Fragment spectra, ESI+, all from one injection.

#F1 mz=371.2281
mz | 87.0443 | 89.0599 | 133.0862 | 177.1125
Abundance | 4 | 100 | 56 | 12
ion | C4H7O2+ | C4H9O2+ | - | -
Result: Composition C16H35O9+; not identified further. Likely class: Organooxygen compounds. RT 265 s.

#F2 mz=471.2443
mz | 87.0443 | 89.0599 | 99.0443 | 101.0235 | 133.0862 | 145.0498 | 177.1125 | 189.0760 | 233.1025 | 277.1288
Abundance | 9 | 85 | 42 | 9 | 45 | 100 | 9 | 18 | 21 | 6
ion | C4H7O2+ | C4H9O2+ | C5H7O2+ | C4H5O3+ | - | C6H9O4+ | - | C8H13O5+ | C10H17O6+ | C12H21O7+
Result: Likely formula C20H38O12 ([M+H]+, ion C20H39O12+). RT 267 s.
Possible structures for C20H38O12 [M+H]+ (probability): O=C(O)CCC(=O)OCCOCCOCCOCCOCCOCCOCCOCCO (in silico), p=9%; O=C(CCC(=O)OCCOCCOCCOCCO)OCCOCCOCCOCCO, p=5%; not listed, p=86%

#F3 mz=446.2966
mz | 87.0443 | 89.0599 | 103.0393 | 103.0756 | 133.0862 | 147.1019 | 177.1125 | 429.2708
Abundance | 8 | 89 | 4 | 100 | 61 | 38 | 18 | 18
ion | C4H7O2+ | C4H9O2+ | C4H7O3+ | C5H11O2+ | - | C7H15O3+ | - | C19H41O10+ (loss of NH3)
Result: Likely formula C19H40O10 ([M+NH4]+, ion C19H44NO10+). Likely class: Organooxygen compounds. RT 267 s.
Possible structures for C19H40O10 [M+NH4]+ (probability): nonaethylene glycol monomethyl ether, COCCOCCOCCOCCOCCOCCOCCOCCOCCO, p=50%; not listed, p=50%

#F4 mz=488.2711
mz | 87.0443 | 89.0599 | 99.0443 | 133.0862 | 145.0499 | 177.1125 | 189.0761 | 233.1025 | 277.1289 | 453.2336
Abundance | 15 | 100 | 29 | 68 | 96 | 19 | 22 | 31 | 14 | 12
ion | C4H7O2+ | C4H9O2+ | C5H7O2+ | - | C6H9O4+ | - | C8H13O5+ | C10H17O6+ | - | C20H37O11+ (loss of H2O + NH3)
Result: Likely formula C20H38O12 ([M+NH4]+, ion C20H42NO12+). RT 268 s.
Possible structures for C20H38O12 [M+NH4]+ (probability): O=C(O)CCC(=O)OCCOCCOCCOCCOCCOCCOCCOCCO (in silico), p=19%; not listed, p=81%

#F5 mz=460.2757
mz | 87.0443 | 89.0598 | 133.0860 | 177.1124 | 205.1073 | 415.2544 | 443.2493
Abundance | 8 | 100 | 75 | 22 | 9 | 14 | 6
ion | C4H7O2+ | C4H9O2+ | - | - | C9H17O5+ | C18H39O10+ (loss of CH3NO) | C19H39O11+ (loss of NH3)
Result: Likely formula C19H38O11 ([M+NH4]+, ion C19H42NO11+). Likely class: Carboxylic acids and derivatives. RT 268 s.
Possible structures for C19H38O11 [M+NH4]+ (probability): O=COCCOCCOCCOCCOCCOCCOCCOCCOCCO (in silico), p=18%; O=C(O)CCOCCOCCOCCOCCOCCOCCOCCOCCO, p=12%; not listed, p=70%

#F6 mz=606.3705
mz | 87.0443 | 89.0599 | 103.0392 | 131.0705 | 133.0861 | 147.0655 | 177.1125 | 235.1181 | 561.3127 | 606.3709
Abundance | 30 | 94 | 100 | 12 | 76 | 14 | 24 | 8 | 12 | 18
ion | C4H7O2+ | C4H9O2+ | C4H7O3+ | C6H11O3+ | - | C6H11O4+ | - | C10H19O6+ | C24H49O14+ (loss of C2H7N) | C26H56NO14+ precursor
Result: Likely formula C26H52O14 ([M+NH4]+, ion C26H56NO14+). RT 270 s.
Possible structures for C26H52O14 [M+NH4]+ (probability): CCOC(=O)COCCOCCOCCOCCOCCOCCOCCOCCOCCOCCOCCO (in silico), p=11%; COC(=O)CCOCCOCCOCCOCCOCCOCCOCCOCCOCCOCCOCCO, p=6%; not listed, p=83%

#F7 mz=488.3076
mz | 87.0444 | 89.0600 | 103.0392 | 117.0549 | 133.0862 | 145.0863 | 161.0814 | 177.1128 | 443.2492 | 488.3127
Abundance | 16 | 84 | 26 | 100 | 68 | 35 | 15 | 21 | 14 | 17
ion | C4H7O2+ | C4H9O2+ | C4H7O3+ | C5H9O3+ | - | C7H13O3+ | C7H13O4+ | - | C19H39O11+ (loss of C2H7N) | C21H46NO11+ precursor
Result: Likely formula C21H42O11 ([M+NH4]+, ion C21H46NO11+). Likely class: Carboxylic acids and derivatives. RT 273 s.
Possible structures for C21H42O11 [M+NH4]+ (probability): CCOCCOCCOCCOCCOCCOCCOCCOCCOCC(=O)OC, p=40%; CCOC(=O)CCOCCOCCOCCOCCOCCOCCOCCOCCO, p=25%; not listed, p=35%

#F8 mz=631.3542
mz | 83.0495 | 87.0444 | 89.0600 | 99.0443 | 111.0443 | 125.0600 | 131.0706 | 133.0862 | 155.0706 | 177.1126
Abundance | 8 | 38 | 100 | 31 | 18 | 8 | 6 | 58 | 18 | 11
ion | C5H7O+ | C4H7O2+ | C4H9O2+ | C5H7O2+ | C6H7O2+ | C7H9O2+ | C6H11O3+ | - | C8H11O3+ | -
Result: Composition C28H55O15+; not identified further. RT 273 s.

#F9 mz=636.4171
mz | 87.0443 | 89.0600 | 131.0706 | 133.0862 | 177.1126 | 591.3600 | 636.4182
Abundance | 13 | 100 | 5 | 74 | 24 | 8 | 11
ion | C4H7O2+ | C4H9O2+ | C6H11O3+ | - | - | C26H55O14+ (loss of C2H7N) | C28H62NO14+ precursor
Result: Likely formula C28H58O14 ([M+NH4]+, ion C28H62NO14+). Likely class: Organooxygen compounds. RT 275 s.
Possible structures for C28H58O14 [M+NH4]+ (probability): CCOCCOCCOCCOCCOCCOCCOCCOCCOCCOCCOCCOCCOCCO, p=19%; OCCOCCOCCOCCOCCOCCOCCCCOCCOCCOCCOCCOCCOCCO (in silico), p=13%; not listed, p=68%

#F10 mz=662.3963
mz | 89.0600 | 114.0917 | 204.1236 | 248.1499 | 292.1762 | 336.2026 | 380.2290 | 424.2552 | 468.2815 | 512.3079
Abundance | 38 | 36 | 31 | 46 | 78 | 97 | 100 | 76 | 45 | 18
ion | C4H9O2+ | C6H12NO+ | C9H18NO4+ | C11H22NO5+ | C13H26NO6+ | C15H30NO7+ | C17H34NO8+ | C19H38NO9+ | C21H42NO10+ | C23H46NO11+
Result: Precursor ion composition C29H60NO15+; no structure assigned. RT 275 s.

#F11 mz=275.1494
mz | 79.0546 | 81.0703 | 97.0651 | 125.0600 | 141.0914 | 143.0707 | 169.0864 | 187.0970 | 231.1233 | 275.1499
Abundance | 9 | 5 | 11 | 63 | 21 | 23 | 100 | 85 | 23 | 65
ion | C6H7+ | C6H9+ | C6H9O+ | C7H9O2+ | C8H13O2+ | C7H11O3+ | C9H13O3+ | C9H15O4+ (loss of C4H8O2) | C11H19O5+ (loss of C2H4O) | C13H23O6+ precursor
Result: Likely formula C13H22O6 ([M+H]+, ion C13H23O6+). RT 276 s.

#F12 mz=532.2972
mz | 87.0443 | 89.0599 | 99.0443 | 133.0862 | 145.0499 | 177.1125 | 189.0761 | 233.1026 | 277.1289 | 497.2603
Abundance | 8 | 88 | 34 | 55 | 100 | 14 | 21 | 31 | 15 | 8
ion | C4H7O2+ | C4H9O2+ | C5H7O2+ | - | C6H9O4+ | - | C8H13O5+ | C10H17O6+ | C12H21O7+ | C22H41O12+ (loss of H2O + NH3)
Result: Likely formula C22H42O13 ([M+NH4]+, ion C22H46NO13+). RT 278 s.
Possible structures for C22H42O13 [M+NH4]+ (probability): O=C(O)CCC(=O)OCCOCCOCCOCCOCCOCCOCCOCCOCCO (in silico), p=16%; not listed, p=84%

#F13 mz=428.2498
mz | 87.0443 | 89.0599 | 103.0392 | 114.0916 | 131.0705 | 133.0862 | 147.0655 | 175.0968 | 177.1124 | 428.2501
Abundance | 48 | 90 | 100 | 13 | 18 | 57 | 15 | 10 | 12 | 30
ion | C4H7O2+ | C4H9O2+ | C4H7O3+ | - | C6H11O3+ | - | C6H11O4+ | C8H15O4+ | - | C18H38NO10+ precursor
Result: Tentative composition C18H38NO10+. RT 278 s.

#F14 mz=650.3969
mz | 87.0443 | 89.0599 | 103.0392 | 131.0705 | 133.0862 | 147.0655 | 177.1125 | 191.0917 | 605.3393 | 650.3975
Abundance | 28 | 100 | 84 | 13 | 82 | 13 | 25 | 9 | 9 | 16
ion | C4H7O2+ | C4H9O2+ | C4H7O3+ | C6H11O3+ | - | C6H11O4+ | - | C8H15O5+ | C26H53O15+ (loss of C2H7N) | C28H60NO15+ precursor
Result: Likely formula C28H56O15 ([M+NH4]+, ion C28H60NO15+). Likely class: Carboxylic acids and derivatives. RT 279 s.
Possible structures for C28H56O15 [M+NH4]+ (probability): CCOC(=O)COCCOCCOCCOCCOCCOCCOCCOCCOCCOCCOCCOCCO (in silico), p=6%; COC(=O)CCOCCOCCOCCOCCOCCOCCOCCOCCOCCOCCOCCOCCO, p=4%; not listed, p=90%

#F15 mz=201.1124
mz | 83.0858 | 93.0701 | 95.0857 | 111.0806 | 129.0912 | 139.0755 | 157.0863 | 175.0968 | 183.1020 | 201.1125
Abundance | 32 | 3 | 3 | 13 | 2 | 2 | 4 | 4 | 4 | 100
ion | C6H11+ | C7H9+ | C7H11+ | C7H11O+ (loss of C3H6O3) | C7H13O2+ (loss of C3H4O2) | C8H11O2+ (loss of C2H6O2) | C8H13O3+ (loss of C2H4O) | C8H15O4+ (loss of C2H2) | C10H15O3+ (loss of H2O) | C10H17O4+ precursor
Result: Likely formula C10H16O4 ([M+H]+, ion C10H17O4+). RT 280 s.
Possible structures (probability): 1,4-dioxacyclododecane-5,12-dione, O=C1CCCCCCC(=O)OCCO1 as [M+H]+, p=14%; 8-(2-hydroxyethoxy)-8-oxooctanoic acid, O=C(O)CCCCCCC(=O)OCCO as [M+H-H2O]+, p=9%; not listed, p=77%

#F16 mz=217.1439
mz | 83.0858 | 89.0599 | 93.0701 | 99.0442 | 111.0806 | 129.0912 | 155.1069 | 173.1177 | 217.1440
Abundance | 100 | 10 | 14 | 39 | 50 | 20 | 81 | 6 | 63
ion | C6H11+ | C4H9O2+ | C7H9+ | C5H7O2+ | C7H11O+ | C7H13O2+ (loss of C4H8O2) | C9H15O2+ (loss of C2H6O2) | C9H17O3+ (loss of C2H4O) | C11H21O4+ precursor
Result: Composition C11H21O4+; not identified further. RT 281 s.

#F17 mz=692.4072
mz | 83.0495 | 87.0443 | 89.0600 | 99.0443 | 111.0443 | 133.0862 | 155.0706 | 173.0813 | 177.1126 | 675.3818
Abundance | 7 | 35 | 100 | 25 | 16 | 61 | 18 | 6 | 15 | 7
ion | C5H7O+ | C4H7O2+ | C4H9O2+ | C5H7O2+ | C6H7O2+ | - | C8H11O3+ | C8H13O4+ | - | C30H59O16+ (loss of NH3)
Result: Likely formula C30H58O16 ([M+NH4]+, ion C30H62NO16+). RT 282 s.

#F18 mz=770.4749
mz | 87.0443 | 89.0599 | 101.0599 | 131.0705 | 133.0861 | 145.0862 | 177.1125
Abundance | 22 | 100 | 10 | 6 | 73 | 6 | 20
ion | C4H7O2+ | C4H9O2+ | C5H9O2+ | C6H11O3+ | - | C7H13O3+ | -
Result: Likely formula C33H68O18 ([M+NH4]+, ion C33H72NO18+). RT 285 s.
Possible structures for C33H68O18 [M+NH4]+ (probability): OCCOCCOCCOCCOCCOCC(COCCOCCOCCOCCOCCO)OCCOCCOCCOCCOCCO, p=13%; not listed, p=87%

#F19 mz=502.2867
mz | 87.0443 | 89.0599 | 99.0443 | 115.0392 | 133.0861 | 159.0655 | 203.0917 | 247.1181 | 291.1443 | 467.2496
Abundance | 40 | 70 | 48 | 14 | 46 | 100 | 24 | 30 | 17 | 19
ion | C4H7O2+ | C4H9O2+ | C5H7O2+ | C5H7O3+ | - | C7H11O4+ | C9H15O5+ | C11H19O6+ | - | C21H39O11+ (loss of H2O + NH3)
Result: Likely formula C21H40O12 ([M+NH4]+, ion C21H44NO12+). RT 285 s.
Possible structures for C21H40O12 [M+NH4]+ (probability): O=C(O)CCCC(=O)OCCOCCOCCOCCOCCOCCOCCOCCO (in silico), p=19%; not listed, p=81%

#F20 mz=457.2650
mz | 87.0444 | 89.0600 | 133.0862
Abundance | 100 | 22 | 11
ion | C4H7O2+ | C4H9O2+ | -
Result: Composition C20H41O11+; not identified further. Likely class: Organooxygen compounds. RT 286 s.

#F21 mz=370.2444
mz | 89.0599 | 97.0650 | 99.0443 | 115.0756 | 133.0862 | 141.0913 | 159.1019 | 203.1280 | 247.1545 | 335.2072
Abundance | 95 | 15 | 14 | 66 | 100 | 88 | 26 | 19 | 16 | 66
ion | C4H9O2+ | C6H9O+ | C5H7O2+ | C6H11O2+ | - | C8H13O2+ | C8H15O3+ | C10H19O4+ | - | C16H31O7+ (loss of H2O + NH3)
Result: Likely formula C16H32O8 ([M+NH4]+, ion C16H36NO8+). RT 286 s.

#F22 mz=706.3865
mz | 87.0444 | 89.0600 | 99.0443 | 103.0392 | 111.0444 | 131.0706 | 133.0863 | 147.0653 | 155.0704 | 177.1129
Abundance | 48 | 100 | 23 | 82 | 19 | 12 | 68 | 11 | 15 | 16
ion | C4H7O2+ | C4H9O2+ | C5H7O2+ | C4H7O3+ | C6H7O2+ | C6H11O3+ | - | C6H11O4+ | C8H11O3+ | -
Result: Likely formula C30H56O17 ([M+NH4]+, ion C30H60NO17+). RT 288 s.

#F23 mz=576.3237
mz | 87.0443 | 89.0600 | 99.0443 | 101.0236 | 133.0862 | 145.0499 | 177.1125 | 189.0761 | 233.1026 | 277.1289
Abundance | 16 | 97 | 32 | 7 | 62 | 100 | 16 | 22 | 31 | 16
ion | C4H7O2+ | C4H9O2+ | C5H7O2+ | C4H5O3+ | - | C6H9O4+ | - | C8H13O5+ | C10H17O6+ | C12H21O7+
Result: Likely formula C24H46O14 ([M+NH4]+, ion C24H50NO14+). RT 289 s.
Possible structures for C24H46O14 [M+NH4]+ (probability): O=C(O)CCC(=O)OCCOCCOCCOCCOCCOCCOCCOCCOCCOCCO (in silico), p=16%; not listed, p=84%

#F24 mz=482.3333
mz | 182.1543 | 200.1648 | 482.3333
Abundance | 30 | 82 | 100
ion | C11H20NO+ | C11H22NO2+ | C23H48NO9+ precursor
Result: Composition C23H48NO9+; not identified further. RT 292 s.

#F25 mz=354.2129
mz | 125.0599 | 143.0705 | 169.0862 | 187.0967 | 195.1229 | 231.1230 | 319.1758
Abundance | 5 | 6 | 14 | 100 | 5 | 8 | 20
ion | C7H9O2+ | C7H11O3+ | C9H13O3+ | C9H15O4+ | C8H19O5+ | - | C15H27O7+ (loss of H2O + NH3)
Result: Likely formula C15H28O8 ([M+NH4]+, ion C15H32NO8+). RT 293 s.
Possible structures for C15H28O8 [M+NH4]+ (probability): O=C(O)CCCCCC(=O)OCCOCCOCCOCCO (in silico), p=21%; not listed, p=79%

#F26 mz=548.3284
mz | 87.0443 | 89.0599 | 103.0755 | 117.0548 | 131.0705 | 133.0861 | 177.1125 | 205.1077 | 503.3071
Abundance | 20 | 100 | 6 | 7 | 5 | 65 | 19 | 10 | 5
ion | C4H7O2+ | C4H9O2+ | C5H11O2+ | C5H9O3+ | C6H11O3+ | - | - | C9H17O5+ | C22H47O12+ (loss of CH3NO)
Result: Likely formula C23H46O13 ([M+NH4]+, ion C23H50NO13+). Likely class: Carboxylic acids and derivatives. RT 293 s.
Possible structures for C23H46O13 [M+NH4]+ (probability): O=C(O)CCOCCOCCOCCOCCOCCOCCOCCOCCOCCOCCO, p=20%; COC(=O)COCCOCCOCCOCCOCCOCCOCCOCCOCCOCCO, p=12%; O=COCCOCCOCCOCCOCCOCCOCCOCCOCCOCCOCCO (in silico), p=11%; not listed, p=57%

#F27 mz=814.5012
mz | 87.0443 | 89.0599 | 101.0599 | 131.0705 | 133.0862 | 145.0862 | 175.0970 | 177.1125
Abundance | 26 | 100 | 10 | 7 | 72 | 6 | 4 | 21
ion | C4H7O2+ | C4H9O2+ | C5H9O2+ | C6H11O3+ | - | C7H13O3+ | C8H15O4+ | -
Result: Likely formula C35H72O19 ([M+NH4]+, ion C35H76NO19+). RT 294 s.
Possible structures for C35H72O19 [M+NH4]+ (probability): OCCOCCOCCOCCOCCOCCOCCOCCOCCOCCOCCOCCOCCOCCOCCOCCOCC(O)CO (in silico), p=8%; OCCOCCOCCOCCOCC(COCCOCCOCCO)(COCCOCCOCCOCCO)COCCOCCOCCOCCO, p=5%; not listed, p=87%

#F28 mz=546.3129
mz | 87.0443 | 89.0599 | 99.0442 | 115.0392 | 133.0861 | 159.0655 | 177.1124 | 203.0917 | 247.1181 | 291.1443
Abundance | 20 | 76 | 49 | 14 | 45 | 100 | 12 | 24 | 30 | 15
ion | C4H7O2+ | C4H9O2+ | C5H7O2+ | C5H7O3+ | - | C7H11O4+ | - | C9H15O5+ | C11H19O6+ | C13H23O7+
Result: Likely formula C23H44O13 ([M+NH4]+, ion C23H48NO13+). RT 294 s.
Possible structures for C23H44O13 [M+NH4]+ (probability): O=C(O)CCCC(=O)OCCOCCOCCOCCOCCOCCOCCOCCOCCO (in silico), p=12%; not listed, p=88%

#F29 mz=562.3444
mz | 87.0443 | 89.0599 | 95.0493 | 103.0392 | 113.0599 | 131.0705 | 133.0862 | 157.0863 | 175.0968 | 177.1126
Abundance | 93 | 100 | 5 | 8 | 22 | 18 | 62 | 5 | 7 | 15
ion | C4H7O2+ | C4H9O2+ | C6H7O+ | C4H7O3+ | C6H9O2+ | C6H11O3+ | - | C8H13O3+ | C8H15O4+ | -
Result: Likely formula C24H48O13 ([M+NH4]+, ion C24H52NO13+). RT 295 s.
Possible structures for C24H48O13 [M+NH4]+ (probability): COC(=O)CCOCCOCCOCCOCCOCCOCCOCCOCCOCCOCCO, p=40%; O=C(O)CCCOCCOCCOCCOCCOCCOCCOCCOCCOCCOCCO (in silico), p=4%; not listed, p=56%

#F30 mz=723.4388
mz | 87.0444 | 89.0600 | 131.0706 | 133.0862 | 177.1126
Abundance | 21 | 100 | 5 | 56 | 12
ion | C4H7O2+ | C4H9O2+ from *CCOCCO | C6H11O3+ | - | -
Result: C32H66O17, seen as [M+H]+; assigned to HO-PEG16-OH, OCCOCCOCCOCCOCCOCCOCCOCCOCCOCCOCCOCCOCCOCCOCCOCCO. Likely class: Organooxygen compounds. RT 298 s.
Possible structures for C32H66O17 [M+H]+ (probability): HO-PEG16-OH, OCCOCCOCCOCCOCCOCCOCCOCCOCCOCCOCCOCCOCCOCCOCCOCCO, p=95%; not listed, p=5%

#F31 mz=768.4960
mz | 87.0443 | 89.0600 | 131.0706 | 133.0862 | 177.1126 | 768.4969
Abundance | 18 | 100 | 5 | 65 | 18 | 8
ion | C4H7O2+ | C4H9O2+ | C6H11O3+ | - | - | C34H74NO17+ precursor
Result: Likely formula C34H70O17 ([M+NH4]+, ion C34H74NO17+). Likely class: Organooxygen compounds. RT 299 s.
Possible structures for C34H70O17 [M+NH4]+ (probability): CCC(CO)(COCCOCCOCCOCCOCCOCCOCCO)COCCOCCOCCOCCOCCOCCOCCO (in silico), p=7%; CCC(COCCOCCOCCOCCO)(COCCOCCOCCOCCOCCO)COCCOCCOCCOCCOCCO (in silico), p=4%; not listed, p=89%

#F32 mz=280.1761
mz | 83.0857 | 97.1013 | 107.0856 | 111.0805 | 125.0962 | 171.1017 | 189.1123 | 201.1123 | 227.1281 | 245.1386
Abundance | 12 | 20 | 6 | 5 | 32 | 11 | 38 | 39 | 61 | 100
ion | C6H11+ | C7H13+ | C8H11+ | C7H11O+ | C8H13O+ | C9H15O3+ | C9H17O4+ (loss of C3H9NO2) | C10H17O4+ (loss of C2H9NO2) | C12H19O4+ (loss of 2 H2O + NH3) | C12H21O5+ (loss of H2O + NH3)
Result: Likely formula C12H22O6 ([M+NH4]+, ion C12H26NO6+). RT 301 s.

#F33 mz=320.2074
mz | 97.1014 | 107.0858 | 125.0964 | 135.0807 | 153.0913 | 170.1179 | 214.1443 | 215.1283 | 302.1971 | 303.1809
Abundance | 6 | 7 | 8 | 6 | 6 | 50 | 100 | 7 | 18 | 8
ion | C7H13+ | C8H11+ | C8H13O+ | C9H11O+ | C9H13O2+ | C9H16NO2+ | C11H20NO3+ | C11H19O4+ | C15H28NO5+ (loss of H2O) | C15H27O6+ (loss of NH3)
Result: Likely formula C15H29NO6 ([M+H]+, ion C15H30NO6+). RT 301 s.
Possible structures for C15H29NO6 [M+H]+ (probability): NC(=O)CCCCCCCC(=O)OCCOCCOCCO (in silico), p=21%; not listed, p=79%

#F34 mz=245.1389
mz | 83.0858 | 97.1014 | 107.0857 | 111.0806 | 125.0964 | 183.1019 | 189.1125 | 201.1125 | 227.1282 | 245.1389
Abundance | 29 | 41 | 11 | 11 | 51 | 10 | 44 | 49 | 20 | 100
ion | C6H11+ | C7H13+ | C8H11+ | C7H11O+ | C8H13O+ | C10H15O3+ (loss of C2H6O2) | C9H17O4+ (loss of C3H4O) | C10H17O4+ (loss of C2H4O) | C12H19O4+ (loss of H2O) | C12H21O5+ precursor
Result: Composition C12H21O5+; not identified further. RT 305 s.

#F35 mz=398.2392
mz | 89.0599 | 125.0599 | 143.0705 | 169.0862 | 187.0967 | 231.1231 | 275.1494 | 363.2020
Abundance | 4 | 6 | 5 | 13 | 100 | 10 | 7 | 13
ion | C4H9O2+ | C7H9O2+ | C7H11O3+ | C9H13O3+ | C9H15O4+ | - | - | C17H31O8+ (loss of H2O + NH3)
Result: Likely formula C17H32O9 ([M+NH4]+, ion C17H36NO9+). RT 306 s.
Possible structures for C17H32O9 [M+NH4]+ (probability): O=C(O)CCCCCC(=O)OCCOCCOCCOCCOCCO (in silico), p=16%; not listed, p=84%

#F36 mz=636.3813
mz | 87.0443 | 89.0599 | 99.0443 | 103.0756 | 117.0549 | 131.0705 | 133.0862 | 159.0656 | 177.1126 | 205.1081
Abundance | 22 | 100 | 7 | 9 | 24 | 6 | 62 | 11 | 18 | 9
ion | C4H7O2+ | C4H9O2+ | C5H7O2+ | C5H11O2+ | C5H9O3+ | C6H11O3+ | - | C7H11O4+ | - | C9H17O5+
Result: Likely formula C27H54O15 ([M+NH4]+, ion C27H58NO15+). Likely class: Carboxylic acids and derivatives. RT 311 s.
Possible structures for C27H54O15 [M+NH4]+ (probability): O=C(O)CCOCCOCCOCCOCCOCCOCCOCCOCCOCCOCCOCCOCCO, p=18%; COC(=O)COCCOCCOCCOCCOCCOCCOCCOCCOCCOCCOCCOCCO, p=13%; O=COCCOCCOCCOCCOCCOCCOCCOCCOCCOCCOCCOCCOCCO (in silico), p=5%; not listed, p=64%

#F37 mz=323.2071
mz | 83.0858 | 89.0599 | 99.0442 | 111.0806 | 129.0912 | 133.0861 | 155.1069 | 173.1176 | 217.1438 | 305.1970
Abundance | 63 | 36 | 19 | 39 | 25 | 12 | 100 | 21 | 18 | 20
ion | C6H11+ | C4H9O2+ | C5H7O2+ | C7H11O+ | C7H13O2+ | - | C9H15O2+ | C9H17O3+ | C11H21O4+ | C15H29O6+ (loss of H2O)
Result: Likely formula C15H30O7 ([M+H]+, ion C15H31O7+). RT 312 s.

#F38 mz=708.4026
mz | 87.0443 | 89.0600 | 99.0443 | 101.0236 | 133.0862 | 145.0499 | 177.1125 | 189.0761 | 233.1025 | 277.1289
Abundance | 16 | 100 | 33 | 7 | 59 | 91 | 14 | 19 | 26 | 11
ion | C4H7O2+ | C4H9O2+ | C5H7O2+ | C4H5O3+ | - | C6H9O4+ | - | C8H13O5+ | C10H17O6+ | C12H21O7+
Result: Likely formula C30H58O17 ([M+NH4]+, ion C30H62NO17+). Likely class: Carboxylic acids and derivatives. RT 313 s.
Possible structures for C30H58O17 [M+NH4]+ (probability): O=C(O)CCC(=O)OCCOCCOCCOCCOCCOCCOCCOCCOCCOCCOCCOCCOCCO (in silico), p=11%; not listed, p=89%

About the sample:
Source given for the study: environmental samples
Instrument: Q Exactive
Material: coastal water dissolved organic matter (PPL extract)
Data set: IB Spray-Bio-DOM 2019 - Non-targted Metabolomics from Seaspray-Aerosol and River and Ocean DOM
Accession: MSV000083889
